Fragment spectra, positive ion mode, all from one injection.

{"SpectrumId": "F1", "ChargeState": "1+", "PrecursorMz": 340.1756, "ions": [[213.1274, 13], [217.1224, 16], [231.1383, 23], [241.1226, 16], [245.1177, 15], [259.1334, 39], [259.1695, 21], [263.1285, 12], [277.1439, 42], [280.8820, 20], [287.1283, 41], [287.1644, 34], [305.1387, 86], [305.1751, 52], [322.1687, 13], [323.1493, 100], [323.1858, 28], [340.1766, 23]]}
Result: Ion C17H26NO6+, likely [M+NH4]+ of C17H22O6; structure open. Elutes at 368 s.
Assigned peaks: 213.1274 C15H17O+ (C2H9NO5 lost); 217.1224 C14H17O2+ (C3H9NO4 lost); 231.1383 C15H19O2+ (C2H7NO4 lost); 241.1226 C16H17O2+ (CH9NO4 lost); 245.1177 C15H17O3+ (C2H9NO3 lost); 259.1334 C16H19O3+ (CH7NO3 lost); 263.1285 C15H19O4+ (C2H7NO2 lost); 277.1439 C16H21O4+ (CH5NO2 lost); 287.1283 C17H19O4+ (2 H2O + NH3 lost); 305.1387 C17H21O5+ (H2O + NH3 lost); 323.1493 C17H23O6+ (NH3 lost); 340.1766 C17H26NO6+ (precursor)

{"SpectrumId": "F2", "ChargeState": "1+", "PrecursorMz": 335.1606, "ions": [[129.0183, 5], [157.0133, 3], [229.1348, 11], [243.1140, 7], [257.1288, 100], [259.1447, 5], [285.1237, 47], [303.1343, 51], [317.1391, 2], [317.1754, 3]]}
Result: Ion C17H23N2O5+, likely [M+H]+ of C17H22N2O5; structure open. Elutes at 357 s.
Assigned peaks: 129.0183 C5H5O4+; 243.1140 C14H15N2O2+ (C3H8O3 lost); 257.1288 C15H17N2O2+ (C2H6O3 lost); 259.1447 C15H19N2O2+ (C2H4O3 lost); 285.1237 C16H17N2O3+ (CH6O2 lost); 303.1343 C16H19N2O4+ (CH4O lost)

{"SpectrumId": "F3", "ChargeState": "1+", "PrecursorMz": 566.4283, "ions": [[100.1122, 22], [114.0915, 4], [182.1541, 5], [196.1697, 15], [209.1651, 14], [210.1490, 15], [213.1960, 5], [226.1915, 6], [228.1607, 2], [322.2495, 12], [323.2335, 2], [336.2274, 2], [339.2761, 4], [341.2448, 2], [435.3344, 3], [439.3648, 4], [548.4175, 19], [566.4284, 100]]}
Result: Ion C30H56N5O5+, likely [M+H]+ of C30H55N5O5; structure open. Likely class: Lactams. Elutes at 305 s.
Assigned peaks: 100.1122 C6H14N+; 114.0915 C6H12NO+; 182.1541 C11H20NO+; 196.1697 C12H22NO+; 209.1651 C12H21N2O+; 210.1490 C12H20NO2+; 213.1960 C12H25N2O+; 226.1915 C12H24N3O+; 228.1607 C12H22NO3+; 322.2495 C18H32N3O2+; 323.2335 C18H31N2O3+; 339.2761 C18H35N4O2+; 341.2448 C18H33N2O4+; 435.3344 C24H43N4O3+ (C6H13NO2 lost); 439.3648 C24H47N4O3+ (C6H9NO2 lost); 548.4175 C30H54N5O4+ (H2O lost); 566.4284 C30H56N5O5+ (precursor)

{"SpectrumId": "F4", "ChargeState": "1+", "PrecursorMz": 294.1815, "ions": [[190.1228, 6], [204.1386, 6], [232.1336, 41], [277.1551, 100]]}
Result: Composition C15H24N3O3+; not identified further. Elutes at 267 s.
Assigned peaks: 190.1228 C12H16NO+ (C3H8N2O2 lost); 204.1386 C13H18NO+ (C2H6N2O2 lost); 232.1336 C14H18NO2+ (CH6N2O lost); 277.1551 C15H21N2O3+ (NH3 lost)

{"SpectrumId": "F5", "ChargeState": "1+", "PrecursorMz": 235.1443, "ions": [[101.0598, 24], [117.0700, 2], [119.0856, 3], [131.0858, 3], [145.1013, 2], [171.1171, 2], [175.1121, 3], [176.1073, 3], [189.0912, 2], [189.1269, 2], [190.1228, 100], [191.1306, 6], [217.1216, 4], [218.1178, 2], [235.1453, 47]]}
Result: Ion C13H19N2O2+, likely [M+H]+ of C13H18N2O2; structure open. Elutes at 299 s.
Assigned peaks: 101.0598 C5H9O2+ (C8H10N2 lost); 190.1228 C12H16NO+ (CH3NO lost); 235.1453 C13H19N2O2+ (precursor)

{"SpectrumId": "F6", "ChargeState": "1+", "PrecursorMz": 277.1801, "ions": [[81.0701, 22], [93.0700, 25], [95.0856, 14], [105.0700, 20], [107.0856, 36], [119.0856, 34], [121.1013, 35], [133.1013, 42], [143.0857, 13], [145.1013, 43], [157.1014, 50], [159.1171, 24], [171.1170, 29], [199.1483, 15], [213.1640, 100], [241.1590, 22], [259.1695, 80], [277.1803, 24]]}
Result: Level 3: related to the [M+H]+ ion of Haageanolide, C=C1C(=O)OC2C=C(C)CCC=C(C)C(O)CC12, with +C2H4 (+28.0313 Da). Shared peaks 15, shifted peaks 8. Ion C17H25O3+, neutral C17H24O3. The scaffold is a hypothesis. Elutes at 372 s.
Assigned peaks: 81.0701 C6H9+ (C11H16O3 lost); 93.0700 C7H9+ (C10H16O3 lost); 95.0856 C7H11+ (C10H14O3 lost); 105.0700 C8H9+ (C9H16O3 lost); 107.0856 C8H11+ (C9H14O3 lost); 119.0856 C9H11+ (C8H14O3 lost); 143.0857 C11H11+ (C6H14O3 lost); 157.1014 C12H13+ (C5H12O3 lost); 159.1171 C12H15+ (C5H10O3 lost); 171.1170 C13H15+ (C4H10O3 lost); 213.1640 C16H21+ (CH2O2 + H2O lost); 241.1590 C17H21O+ (2 H2O lost); 259.1695 C17H23O2+ (H2O lost); 277.1803 C17H25O3+ (precursor)

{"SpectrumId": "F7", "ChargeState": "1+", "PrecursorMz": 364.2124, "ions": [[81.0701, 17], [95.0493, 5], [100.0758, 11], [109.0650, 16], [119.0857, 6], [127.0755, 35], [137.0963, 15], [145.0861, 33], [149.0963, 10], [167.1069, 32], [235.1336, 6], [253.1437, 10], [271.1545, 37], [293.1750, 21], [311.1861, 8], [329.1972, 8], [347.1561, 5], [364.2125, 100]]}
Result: Composition C20H30NO5+; not identified further. Elutes at 253 s.
Assigned peaks: 81.0701 C6H9+; 95.0493 C6H7O+; 100.0758 C5H10NO+; 109.0650 C7H9O+; 119.0857 C9H11+; 127.0755 C7H11O2+; 137.0963 C9H13O+; 149.0963 C10H13O+; 167.1069 C10H15O2+ (C10H15NO3 lost); 235.1336 C14H19O3+ (C6H11NO2 lost); 253.1437 C14H21O4+ (C6H9NO lost); 271.1545 C14H23O5+ (C6H7N lost); 293.1750 C17H25O4+ (C3H5NO lost); 311.1861 C17H27O5+ (C3H3N lost); 364.2125 C20H30NO5+ (precursor)

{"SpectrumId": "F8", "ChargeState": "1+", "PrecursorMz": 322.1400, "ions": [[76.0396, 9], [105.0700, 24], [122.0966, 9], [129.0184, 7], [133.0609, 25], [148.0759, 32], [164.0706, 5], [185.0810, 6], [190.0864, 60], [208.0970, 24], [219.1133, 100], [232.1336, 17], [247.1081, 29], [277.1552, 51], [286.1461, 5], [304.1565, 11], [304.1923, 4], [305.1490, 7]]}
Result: Ion C15H20N3O5+, likely [M+H]+ of C15H19N3O5; structure open. Likely class: Carboxylic acids and derivatives. Elutes at 265 s.
Assigned peaks: 76.0396 C2H6NO2+; 105.0700 C8H9+; 122.0966 C8H12N+; 129.0184 C5H5O4+ (C10H15N3O lost); 133.0609 C4H9N2O3+ (C11H11NO2 lost); 148.0759 C9H10NO+ (C6H10N2O4 lost); 164.0706 C9H10NO2+ (C6H10N2O3 lost); 185.0810 C9H13O4+ (C6H7N3O lost); 190.0864 C11H12NO2+ (C4H8N2O3 lost); 208.0970 C11H14NO3+ (C4H6N2O2 lost); 219.1133 C12H15N2O2+ (C3H5NO3 lost); 232.1336 C14H18NO2+ (CH2N2O3 lost); 247.1081 C13H15N2O3+ (C2H5NO2 lost)

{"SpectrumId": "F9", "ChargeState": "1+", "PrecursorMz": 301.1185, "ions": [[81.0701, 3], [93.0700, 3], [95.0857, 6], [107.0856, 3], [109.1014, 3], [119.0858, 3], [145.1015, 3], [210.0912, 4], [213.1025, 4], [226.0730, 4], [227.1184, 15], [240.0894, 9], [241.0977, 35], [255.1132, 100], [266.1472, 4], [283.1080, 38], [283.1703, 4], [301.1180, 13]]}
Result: Ion C16H17N2O4+, likely [M+H]+ of C16H16N2O4; structure open. Elutes at 364 s.
Assigned peaks: 95.0857 C7H11+; 227.1184 C14H15N2O+ (C2H2O3 lost); 241.0977 C14H13N2O2+ (C2H4O2 lost); 255.1132 C15H15N2O2+ (CH2O2 lost); 283.1080 C16H15N2O3+ (H2O lost); 301.1180 C16H17N2O4+ (precursor)
Chance of each structure for C16H16N2O4 [M+H]+: 5% C=CC1=C(C)C(=CC2=C(C)C(=CCC(=O)O)C(=O)N2)NC1=O (in silico); 5% C=CC1=C(C)C(=O)NC1=CC1=C(C)C(=CCC(=O)O)C(=O)N1 (in silico); 90% none of these

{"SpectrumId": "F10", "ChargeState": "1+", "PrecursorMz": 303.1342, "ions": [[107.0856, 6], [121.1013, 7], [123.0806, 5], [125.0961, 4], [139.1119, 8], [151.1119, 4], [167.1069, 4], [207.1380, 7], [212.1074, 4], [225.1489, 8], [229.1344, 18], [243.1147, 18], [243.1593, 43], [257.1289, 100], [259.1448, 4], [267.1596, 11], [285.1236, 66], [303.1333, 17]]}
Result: Composition C16H19N2O4+; not identified further. Elutes at 356 s.
Assigned peaks: 107.0856 C8H11+ (C8H8N2O4 lost); 123.0806 C8H11O+ (C8H8N2O3 lost); 139.1119 C9H15O+ (C7H4N2O3 lost); 167.1069 C10H15O2+ (C6H4N2O2 lost); 207.1380 C13H19O2+ (C3N2O2 lost); 229.1344 C14H17N2O+ (C2H2O3 lost); 257.1289 C15H17N2O2+ (CH2O2 lost); 285.1236 C16H17N2O3+ (H2O lost); 303.1333 C16H19N2O4+ (precursor)

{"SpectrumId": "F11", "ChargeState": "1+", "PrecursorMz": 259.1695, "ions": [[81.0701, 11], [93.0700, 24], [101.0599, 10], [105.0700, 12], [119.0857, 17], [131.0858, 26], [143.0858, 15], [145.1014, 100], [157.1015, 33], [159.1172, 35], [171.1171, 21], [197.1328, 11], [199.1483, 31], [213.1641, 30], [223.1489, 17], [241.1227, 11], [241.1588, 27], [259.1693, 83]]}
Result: Composition C17H23O2+; not identified further. Co-elutes with F6, which gives this ion as a fragment: possibly formed in the source. Elutes at 373 s.
Assigned peaks: 81.0701 C6H9+ (C11H14O2 lost); 93.0700 C7H9+ (C10H14O2 lost); 101.0599 C5H9O2+ (C12H14 lost); 105.0700 C8H9+ (C9H14O2 lost); 119.0857 C9H11+ (C8H12O2 lost); 131.0858 C10H11+ (C7H12O2 lost); 143.0858 C11H11+ (C6H12O2 lost); 157.1015 C12H13+ (C5H10O2 lost); 159.1172 C12H15+ (C5H8O2 lost); 171.1171 C13H15+ (C4H8O2 lost); 197.1328 C15H17+ (C2H6O2 lost); 199.1483 C15H19+ (C2H4O2 lost); 213.1641 C16H21+ (CH2O2 lost); 223.1489 C17H19+ (2 H2O lost); 241.1588 C17H21O+ (H2O lost); 259.1693 C17H23O2+ (precursor)

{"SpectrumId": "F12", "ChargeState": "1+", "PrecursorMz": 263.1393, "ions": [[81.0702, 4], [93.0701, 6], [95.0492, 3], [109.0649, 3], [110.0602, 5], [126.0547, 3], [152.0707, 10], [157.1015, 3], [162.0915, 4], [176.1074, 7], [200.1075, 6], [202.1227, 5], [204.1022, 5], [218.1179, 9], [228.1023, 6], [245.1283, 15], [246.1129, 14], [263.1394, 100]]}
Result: Composition C14H19N2O3+; not identified further. Elutes at 247 s.
Assigned peaks: 81.0702 C6H9+ (C8H10N2O3 lost); 93.0701 C7H9+ (C7H10N2O3 lost); 95.0492 C6H7O+ (C8H12N2O2 lost); 109.0649 C7H9O+ (C7H10N2O2 lost); 110.0602 C6H8NO+ (C8H11NO2 lost); 126.0547 C6H8NO2+ (C8H11NO lost); 152.0707 C8H10NO2+ (C6H9NO lost); 157.1015 C12H13+ (C2H6N2O3 lost); 162.0915 C10H12NO+ (C4H7NO2 lost); 176.1074 C11H14NO+ (C3H5NO2 lost); 200.1075 C13H14NO+ (CH5NO2 lost); 202.1227 C13H16NO+ (CH3NO2 lost); 204.1022 C12H14NO2+ (C2H5NO lost); 218.1179 C13H16NO2+ (CH3NO lost); 228.1023 C14H14NO2+ (H2O + NH3 lost); 245.1283 C14H17N2O2+ (H2O lost); 246.1129 C14H16NO3+ (NH3 lost); 263.1394 C14H19N2O3+ (precursor)

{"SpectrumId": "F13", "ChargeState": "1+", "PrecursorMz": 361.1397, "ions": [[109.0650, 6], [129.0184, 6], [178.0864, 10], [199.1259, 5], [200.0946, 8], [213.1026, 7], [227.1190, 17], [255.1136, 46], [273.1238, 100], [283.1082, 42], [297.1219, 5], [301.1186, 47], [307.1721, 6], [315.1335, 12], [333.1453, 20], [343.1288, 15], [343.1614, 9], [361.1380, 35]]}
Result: Ion C18H21N2O6+, likely [M+H]+ of C18H20N2O6; structure open. Elutes at 269 s.
Assigned peaks: 109.0650 C7H9O+; 129.0184 C5H5O4+; 178.0864 C10H12NO2+ (C8H9NO4 lost); 213.1026 C13H13N2O+ (C5H8O5 lost); 227.1190 C14H15N2O+ (C4H6O5 lost); 255.1136 C15H15N2O2+ (C3H6O4 lost); 273.1238 C15H17N2O3+ (C3H4O3 lost); 283.1082 C16H15N2O3+ (C2H6O3 lost); 301.1186 C16H17N2O4+ (C2H4O2 lost); 315.1335 C17H19N2O4+ (CH2O2 lost); 333.1453 C17H21N2O5+ (CO lost); 343.1288 C18H19N2O5+ (H2O lost); 361.1380 C18H21N2O6+ (precursor)
Chance of each structure for C18H20N2O6 [M+H]+: 9% CC1=C(CCC(=O)O)C(=Cc2[nH]c(C=O)c(C)c2CCC(=O)O)NC1=O (in silico); 3% Cc1c(-c2[nH]c(C=O)c(CCC(=O)O)c2C)[nH]c(C=O)c1CCC(=O)O (in silico); 3% Cc1c(C=O)[nH]c(-c2[nH]c(C=O)c(C)c2CCC(=O)O)c1CCC(=O)O (in silico); 85% none of these

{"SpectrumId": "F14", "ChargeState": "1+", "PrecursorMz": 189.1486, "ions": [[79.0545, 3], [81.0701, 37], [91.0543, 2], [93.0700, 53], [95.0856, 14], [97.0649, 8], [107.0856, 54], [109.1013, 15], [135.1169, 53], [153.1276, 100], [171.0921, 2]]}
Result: Ion C10H21O3+, likely [M+H]+ of C10H20O3; structure open. Elutes at 268 s.
Assigned peaks: 81.0701 C6H9+ (C4H12O3 lost); 93.0700 C7H9+ (C3H12O3 lost); 95.0856 C7H11+ (C3H10O3 lost); 97.0649 C6H9O+ (C4H12O2 lost); 107.0856 C8H11+ (C2H10O3 lost); 109.1013 C8H13+ (C2H8O3 lost); 135.1169 C10H15+ (3 H2O lost); 153.1276 C10H17O+ (2 H2O lost)
Chance of each structure for C10H20O3 [M+H]+: 4% p-Menthane-1,2,8-triol, CC(C)(O)C1CCC(C)(O)C(O)C1; 4% 2,6-Dimethyl-7-octene-2,3,6-triol, C=CC(C)(O)CCC(O)C(C)(C)O; 3% p-menthane-2,8,9-triol, CC1CCC(C(C)(O)CO)CC1O; 89% none of these

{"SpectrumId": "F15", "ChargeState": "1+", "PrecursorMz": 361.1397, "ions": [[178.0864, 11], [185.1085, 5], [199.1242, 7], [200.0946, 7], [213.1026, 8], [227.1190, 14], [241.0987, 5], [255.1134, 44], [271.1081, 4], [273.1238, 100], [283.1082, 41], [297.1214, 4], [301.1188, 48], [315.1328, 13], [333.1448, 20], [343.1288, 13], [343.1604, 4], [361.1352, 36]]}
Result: Ion C18H21N2O6+, likely [M+H]+ of C18H20N2O6; structure open. Elutes at 327 s.
Assigned peaks: 178.0864 C10H12NO2+ (C8H9NO4 lost); 185.1085 C12H13N2+ (C6H8O6 lost); 199.1242 C13H15N2+ (C5H6O6 lost); 213.1026 C13H13N2O+ (C5H8O5 lost); 227.1190 C14H15N2O+ (C4H6O5 lost); 255.1134 C15H15N2O2+ (C3H6O4 lost); 271.1081 C15H15N2O3+ (C3H6O3 lost); 273.1238 C15H17N2O3+ (C3H4O3 lost); 283.1082 C16H15N2O3+ (C2H6O3 lost); 301.1188 C16H17N2O4+ (C2H4O2 lost); 333.1448 C17H21N2O5+ (CO lost); 343.1288 C18H19N2O5+ (H2O lost)
Chance of each structure for C18H20N2O6 [M+H]+: 9% CC1=C(CCC(=O)O)C(=Cc2[nH]c(C=O)c(C)c2CCC(=O)O)NC1=O (in silico); 3% Cc1c(-c2[nH]c(C=O)c(CCC(=O)O)c2C)[nH]c(C=O)c1CCC(=O)O (in silico); 3% Cc1c(C=O)[nH]c(-c2[nH]c(C=O)c(C)c2CCC(=O)O)c1CCC(=O)O (in silico); 85% none of these

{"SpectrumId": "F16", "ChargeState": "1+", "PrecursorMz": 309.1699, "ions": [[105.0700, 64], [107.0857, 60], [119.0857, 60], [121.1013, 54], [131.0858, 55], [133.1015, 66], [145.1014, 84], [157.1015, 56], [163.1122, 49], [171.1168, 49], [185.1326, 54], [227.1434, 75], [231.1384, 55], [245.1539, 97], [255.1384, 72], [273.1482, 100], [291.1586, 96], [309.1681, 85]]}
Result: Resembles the [M+H]+ spectrum of Verrucarol (CC1=CC2OC3CC(O)C(C)(C2(CO)CC1)C31CO1, m/z 267.1591); the precursor differs by +C2H2O. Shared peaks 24, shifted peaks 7. Formula C17H24O5, [M+H]+. The formula is firmer than the structure. Elutes at 386 s.
Assigned peaks: 105.0700 C8H9+; 107.0857 C8H11+; 119.0857 C9H11+ (C8H14O5 lost); 131.0858 C10H11+ (C7H14O5 lost); 157.1015 C12H13+ (C5H12O5 lost); 163.1122 C11H15O+ (C6H10O4 lost); 171.1168 C13H15+ (C4H10O5 lost); 185.1326 C14H17+ (C3H8O5 lost); 227.1434 C16H19O+ (CH6O4 lost); 231.1384 C15H19O2+ (C2H6O3 lost); 245.1539 C16H21O2+ (CH2O2 + H2O lost); 255.1384 C17H19O2+ (3 H2O lost); 273.1482 C17H21O3+ (2 H2O lost); 291.1586 C17H23O4+ (H2O lost); 309.1681 C17H25O5+ (precursor)

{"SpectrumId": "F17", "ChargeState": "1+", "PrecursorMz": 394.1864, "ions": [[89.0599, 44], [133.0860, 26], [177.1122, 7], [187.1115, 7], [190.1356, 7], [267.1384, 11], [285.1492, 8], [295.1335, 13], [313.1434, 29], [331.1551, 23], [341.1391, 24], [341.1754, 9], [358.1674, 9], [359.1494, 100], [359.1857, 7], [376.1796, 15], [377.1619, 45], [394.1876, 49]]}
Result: Ion C20H28NO7+, likely [M+NH4]+ of C20H24O7; structure open. Elutes at 285 s.
Assigned peaks: 89.0599 C4H9O2+; 177.1122 C8H17O4+; 187.1115 C13H15O+; 267.1384 C18H19O2+ (C2H9NO5 lost); 285.1492 C18H21O3+ (C2H7NO4 lost); 295.1335 C19H19O3+ (CH9NO4 lost); 313.1434 C19H21O4+ (CH7NO3 lost); 331.1551 C19H23O5+ (CH5NO2 lost); 341.1391 C20H21O5+ (2 H2O + NH3 lost); 359.1494 C20H23O6+ (H2O + NH3 lost); 394.1876 C20H28NO7+ (precursor)

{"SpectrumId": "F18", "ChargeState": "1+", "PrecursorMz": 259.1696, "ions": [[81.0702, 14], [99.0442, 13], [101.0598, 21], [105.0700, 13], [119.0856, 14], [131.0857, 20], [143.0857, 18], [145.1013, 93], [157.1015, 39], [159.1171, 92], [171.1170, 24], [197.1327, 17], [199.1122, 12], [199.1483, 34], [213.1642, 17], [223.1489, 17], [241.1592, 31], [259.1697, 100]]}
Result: Composition C17H23O2+; not identified further. Elutes at 434 s.
Assigned peaks: 81.0702 C6H9+ (C11H14O2 lost); 99.0442 C5H7O2+ (C12H16 lost); 101.0598 C5H9O2+ (C12H14 lost); 105.0700 C8H9+ (C9H14O2 lost); 119.0856 C9H11+ (C8H12O2 lost); 131.0857 C10H11+ (C7H12O2 lost); 143.0857 C11H11+ (C6H12O2 lost); 157.1015 C12H13+ (C5H10O2 lost); 159.1171 C12H15+ (C5H8O2 lost); 171.1170 C13H15+ (C4H8O2 lost); 197.1327 C15H17+ (C2H6O2 lost); 199.1122 C14H15O+ (C3H8O lost); 199.1483 C15H19+ (C2H4O2 lost); 213.1642 C16H21+ (CH2O2 lost); 223.1489 C17H19+ (2 H2O lost); 241.1592 C17H21O+ (H2O lost); 259.1697 C17H23O2+ (precursor)

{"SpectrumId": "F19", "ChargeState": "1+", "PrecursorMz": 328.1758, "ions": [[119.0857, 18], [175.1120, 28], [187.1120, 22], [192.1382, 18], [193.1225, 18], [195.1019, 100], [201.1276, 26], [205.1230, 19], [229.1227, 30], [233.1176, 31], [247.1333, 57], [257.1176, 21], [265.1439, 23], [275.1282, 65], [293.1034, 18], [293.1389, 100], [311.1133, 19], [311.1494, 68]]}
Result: Ion C16H26NO6+, likely [M+NH4]+ of C16H22O6; structure open. Elutes at 269 s.
Assigned peaks: 119.0857 C9H11+; 175.1120 C12H15O+ (C4H11NO5 lost); 187.1120 C13H15O+ (C3H11NO5 lost); 192.1382 C12H18NO+ (C4H8O5 lost); 193.1225 C12H17O2+ (C4H9NO4 lost); 195.1019 C11H15O3+ (C5H11NO3 lost); 201.1276 C14H17O+ (C2H9NO5 lost); 205.1230 C13H17O2+ (C3H9NO4 lost); 229.1227 C15H17O2+ (CH9NO4 lost); 233.1176 C14H17O3+ (C2H9NO3 lost); 247.1333 C15H19O3+ (CH7NO3 lost); 257.1176 C16H17O3+ (H9NO3 lost); 265.1439 C15H21O4+ (CH5NO2 lost); 275.1282 C16H19O4+ (2 H2O + NH3 lost); 293.1389 C16H21O5+ (H2O + NH3 lost); 311.1494 C16H23O6+ (NH3 lost)

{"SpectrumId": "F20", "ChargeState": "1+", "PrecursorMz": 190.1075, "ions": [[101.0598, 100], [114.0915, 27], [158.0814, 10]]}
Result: Composition C8H16NO4+; not identified further. Elutes at 308 s.
Assigned peaks: 101.0598 C5H9O2+ (C3H7NO2 lost); 114.0915 C6H12NO+ (C2H4O3 lost); 158.0814 C7H12NO3+ (CH4O lost)

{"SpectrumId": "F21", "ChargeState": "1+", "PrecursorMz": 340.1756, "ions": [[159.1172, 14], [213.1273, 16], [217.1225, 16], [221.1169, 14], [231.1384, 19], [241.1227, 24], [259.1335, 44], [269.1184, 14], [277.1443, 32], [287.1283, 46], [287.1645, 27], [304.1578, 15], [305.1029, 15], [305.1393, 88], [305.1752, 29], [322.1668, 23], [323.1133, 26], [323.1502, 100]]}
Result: Composition C17H26NO6+; not identified further. Elutes at 289 s.
Assigned peaks: 159.1172 C12H15+ (C5H11NO6 lost); 213.1273 C15H17O+ (C2H9NO5 lost); 217.1225 C14H17O2+ (C3H9NO4 lost); 221.1169 C13H17O3+ (C4H9NO3 lost); 231.1384 C15H19O2+ (C2H7NO4 lost); 241.1227 C16H17O2+ (CH9NO4 lost); 259.1335 C16H19O3+ (CH7NO3 lost); 269.1184 C17H17O3+ (H9NO3 lost); 277.1443 C16H21O4+ (CH5NO2 lost); 287.1283 C17H19O4+ (2 H2O + NH3 lost); 305.1393 C17H21O5+ (H2O + NH3 lost); 323.1502 C17H23O6+ (NH3 lost)

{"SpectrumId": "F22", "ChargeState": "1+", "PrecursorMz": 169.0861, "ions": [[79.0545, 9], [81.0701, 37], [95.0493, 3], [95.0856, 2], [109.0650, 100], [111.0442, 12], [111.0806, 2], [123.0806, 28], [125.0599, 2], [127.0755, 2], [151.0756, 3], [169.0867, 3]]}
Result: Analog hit: Vanylglycol | COc1cc(C(O)CO)ccc1O | [M+H-H2O]+ | delta +2.0157 | +H2. 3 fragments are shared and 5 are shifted. Ion formula C9H13O3+. Treat the relationship as a lead only. Elutes at 251 s.
Assigned peaks: 79.0545 C6H7+ (C3H6O3 lost); 81.0701 C6H9+ (C3H4O3 lost); 95.0493 C6H7O+ (C3H6O2 lost); 109.0650 C7H9O+ (C2H4O2 lost); 111.0442 C6H7O2+ (C3H6O lost); 123.0806 C8H11O+ (CH2O2 lost); 125.0599 C7H9O2+ (C2H4O lost); 127.0755 C7H11O2+ (C2H2O lost); 151.0756 C9H11O2+ (H2O lost); 169.0867 C9H13O3+ (precursor)

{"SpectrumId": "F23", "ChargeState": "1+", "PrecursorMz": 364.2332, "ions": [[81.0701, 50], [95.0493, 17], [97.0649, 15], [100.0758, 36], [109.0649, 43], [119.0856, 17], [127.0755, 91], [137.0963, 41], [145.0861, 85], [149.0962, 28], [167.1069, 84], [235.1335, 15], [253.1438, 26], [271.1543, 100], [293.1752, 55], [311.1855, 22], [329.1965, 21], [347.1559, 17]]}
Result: Composition C17H34NO7+; not identified further. Elutes at 254 s.
Assigned peaks: 81.0701 C6H9+; 95.0493 C6H7O+; 97.0649 C6H9O+; 109.0649 C7H9O+; 119.0856 C9H11+; 127.0755 C7H11O2+; 137.0963 C9H13O+; 149.0962 C10H13O+; 167.1069 C10H15O2+ (C7H19NO5 lost); 235.1335 C14H19O3+ (C3H15NO4 lost); 253.1438 C14H21O4+ (C3H13NO3 lost); 271.1543 C14H23O5+ (C3H11NO2 lost); 293.1752 C17H25O4+ (H9NO3 lost); 311.1855 C17H27O5+ (2 H2O + NH3 lost); 329.1965 C17H29O6+ (H2O + NH3 lost)

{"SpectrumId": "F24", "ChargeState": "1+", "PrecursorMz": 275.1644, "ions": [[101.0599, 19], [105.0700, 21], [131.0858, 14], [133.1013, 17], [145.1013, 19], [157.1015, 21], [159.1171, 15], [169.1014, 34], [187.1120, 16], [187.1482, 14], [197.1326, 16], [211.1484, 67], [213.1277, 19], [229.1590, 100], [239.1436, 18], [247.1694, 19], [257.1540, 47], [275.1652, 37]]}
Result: Level 3: related to the [M+H]+ ion of Damsin, C=C1C(=O)OC2C1CCC(C)C1CCC(=O)C12C, with +C2H2 (+26.0157 Da). (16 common, 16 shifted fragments) That gives C17H22O3 ([M+H]+). The scaffold is a hypothesis. Elutes at 383 s.
Assigned peaks: 105.0700 C8H9+ (C9H14O3 lost); 131.0858 C10H11+ (C7H12O3 lost); 157.1015 C12H13+ (C5H10O3 lost); 159.1171 C12H15+ (C5H8O3 lost); 169.1014 C13H13+ (C4H10O3 lost); 187.1120 C13H15O+ (C4H8O2 lost); 187.1482 C14H19+ (C3H4O3 lost); 197.1326 C15H17+ (C2H6O3 lost); 211.1484 C16H19+ (CH2O2 + H2O lost); 213.1277 C15H17O+ (C2H6O2 lost); 229.1590 C16H21O+ (CH2O2 lost); 239.1436 C17H19O+ (2 H2O lost); 257.1540 C17H21O2+ (H2O lost); 275.1652 C17H23O3+ (precursor)

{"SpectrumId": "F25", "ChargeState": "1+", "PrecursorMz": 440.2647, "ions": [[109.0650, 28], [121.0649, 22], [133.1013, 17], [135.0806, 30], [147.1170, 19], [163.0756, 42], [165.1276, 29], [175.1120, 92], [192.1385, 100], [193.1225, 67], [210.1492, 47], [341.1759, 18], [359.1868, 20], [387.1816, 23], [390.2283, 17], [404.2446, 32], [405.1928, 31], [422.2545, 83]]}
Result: Composition C23H38NO7+; not identified further. Elutes at 380 s.
Assigned peaks: 109.0650 C7H9O+; 121.0649 C8H9O+; 135.0806 C9H11O+; 147.1170 C11H15+; 163.0756 C10H11O2+; 165.1276 C11H17O+; 175.1120 C12H15O+; 192.1385 C12H18NO+; 193.1225 C12H17O2+; 210.1492 C12H20NO2+; 341.1759 C21H25O4+ (C2H13NO3 lost); 359.1868 C21H27O5+ (C2H11NO2 lost); 390.2283 C22H32NO5+ (CH6O2 lost); 404.2446 C23H34NO5+ (2 H2O lost); 422.2545 C23H36NO6+ (H2O lost)

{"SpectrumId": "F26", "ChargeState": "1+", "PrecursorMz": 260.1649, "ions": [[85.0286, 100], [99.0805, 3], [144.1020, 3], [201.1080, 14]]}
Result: Composition C16H22NO2+; not identified further. Elutes at 258 s.
Assigned peaks: 85.0286 C4H5O2+ (C12H17N lost)

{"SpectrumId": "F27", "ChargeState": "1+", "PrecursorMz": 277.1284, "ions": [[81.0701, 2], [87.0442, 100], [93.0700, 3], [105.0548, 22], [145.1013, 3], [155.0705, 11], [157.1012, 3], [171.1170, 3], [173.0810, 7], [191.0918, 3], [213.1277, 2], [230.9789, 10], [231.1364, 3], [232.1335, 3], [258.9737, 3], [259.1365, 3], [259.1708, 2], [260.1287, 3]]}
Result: Ion C12H21O7+, likely [M+H]+ of C12H20O7; structure open. Elutes at 306 s.
Assigned peaks: 87.0442 C4H7O2+ (C8H14O5 lost); 105.0548 C4H9O3+ (C8H12O4 lost); 155.0705 C8H11O3+ (C4H10O4 lost); 173.0810 C8H13O4+ (C4H8O3 lost)
Chance of each structure: 43% 3R-[3R-(3R-Hydroxybutyryloxy)-butyryloxy)buteric acid, CC(O)CC(=O)OC(C)CC(=O)OC(C)CC(=O)O as [M+H]+; 4% CC(O)CC(=O)OCC(O)C(O)COC(=O)CC(C)O as [M+H-H2O]+; 53% none of these

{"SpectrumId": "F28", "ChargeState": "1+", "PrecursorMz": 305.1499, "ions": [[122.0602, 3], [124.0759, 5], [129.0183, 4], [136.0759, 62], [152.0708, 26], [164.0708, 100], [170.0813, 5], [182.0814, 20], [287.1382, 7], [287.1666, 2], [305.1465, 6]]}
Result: Composition C16H21N2O4+; not identified further. Likely class: Pyridines and derivatives. Elutes at 295 s.
Assigned peaks: 124.0759 C7H10NO+ (C9H11NO3 lost); 129.0183 C5H5O4+ (C11H16N2 lost); 136.0759 C8H10NO+ (C8H11NO3 lost); 152.0708 C8H10NO2+ (C8H11NO2 lost); 164.0708 C9H10NO2+ (C7H11NO2 lost); 170.0813 C8H12NO3+ (C8H9NO lost); 182.0814 C9H12NO3+ (C7H9NO lost); 305.1465 C16H21N2O4+ (precursor)

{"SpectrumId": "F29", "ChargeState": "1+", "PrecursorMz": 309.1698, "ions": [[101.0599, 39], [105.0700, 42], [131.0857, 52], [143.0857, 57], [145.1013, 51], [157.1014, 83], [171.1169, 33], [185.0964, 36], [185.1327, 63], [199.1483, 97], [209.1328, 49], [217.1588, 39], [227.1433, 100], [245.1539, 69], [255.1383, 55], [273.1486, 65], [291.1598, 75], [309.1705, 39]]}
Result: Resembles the [M+H]+ spectrum of Artemisitene (C=C1C(=O)OC2OC3(C)CCC4C(C)CCC1C24OO3, m/z 281.1384); the precursor differs by +C2H4. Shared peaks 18, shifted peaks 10. Ion C17H25O5+, neutral C17H24O5. Treat the relationship as a lead only. Elutes at 354 s.
Assigned peaks: 105.0700 C8H9+; 131.0857 C10H11+ (C7H14O5 lost); 143.0857 C11H11+ (C6H14O5 lost); 157.1014 C12H13+ (C5H12O5 lost); 171.1169 C13H15+ (C4H10O5 lost); 185.1327 C14H17+ (C3H8O5 lost); 199.1483 C15H19+ (C2H6O5 lost); 209.1328 C16H17+ (CH8O5 lost); 217.1588 C15H21O+ (C2H4O4 lost); 227.1433 C16H19O+ (CH6O4 lost); 245.1539 C16H21O2+ (CH2O2 + H2O lost); 255.1383 C17H19O2+ (3 H2O lost); 273.1486 C17H21O3+ (2 H2O lost); 291.1598 C17H23O4+ (H2O lost); 309.1705 C17H25O5+ (precursor)

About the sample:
Source given for the study: environmental samples
Instrument: Q Exactive
Study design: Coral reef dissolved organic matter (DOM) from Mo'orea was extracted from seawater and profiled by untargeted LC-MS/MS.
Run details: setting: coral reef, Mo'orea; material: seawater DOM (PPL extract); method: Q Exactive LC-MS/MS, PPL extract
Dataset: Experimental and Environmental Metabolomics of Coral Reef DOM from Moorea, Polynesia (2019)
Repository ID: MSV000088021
